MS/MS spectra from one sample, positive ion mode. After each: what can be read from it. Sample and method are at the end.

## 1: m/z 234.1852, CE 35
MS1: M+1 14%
intense: 234.1849 [C15H24NO+ (precursor)]
moderate: 105.0698 [C8H9+] 122.0964 [C8H12N+]
-> The ion is C15H24NO+. Confidence 0.96. Observed at 80.3 min.
Candidates for C15H23NO [M+H]+, with the chance of each: 13% N-(2-phenylethyl)heptanamide, CCCCCCC(=O)NCCc1ccccc1 (in silico) | 4% N-(3-ethylphenyl)heptanamide, CCCCCCC(=O)Nc1cccc(CC)c1 | 83% not listed

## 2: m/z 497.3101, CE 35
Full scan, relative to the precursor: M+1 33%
intense: 335.2580 [C21H35O3+]
moderate: 351.2324 [C24H31O2+] 369.2426 [C24H33O3+] 443.2803 [C27H39O5+ (3 H2O lost)]
faint: 261.2215 [C18H29O+] 303.2320 [C20H31O2+] 327.2308 387.2537 [C24H35O4+] 405.2636 [C24H37O5+ (C3H8O3 lost)] 479.3003 [C27H43O7+ (H2O lost)]
-> Tentative composition C27H45O8+. Confidence 0.72. Observed at 81.0 min.

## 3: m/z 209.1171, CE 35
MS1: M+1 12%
intense: 168.0781 [C9H12O3+•] 194.0937 [C11H14O3+•]
moderate: 177.0911 [C11H13O2+ (CH4O lost)] 181.0860 [C10H13O3+ (C2H4 lost)]
faint: 209.1174 [C12H17O3+ (precursor)]
-> The ion is C12H17O3+. Likely class: Phenol ethers. Confidence 1.00. Observed at 79.1 min.

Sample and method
Listed for the study as a whole: Petroselinum crispum, blank sample
MS platform: LTQ-FT (Thermo Fisher Scientific)
This injection: treatment: greenhouse grown, 34S labeled; tissue: shoot; cultivar: Paramount
Study: LC-MS analysis of parsley
Accession: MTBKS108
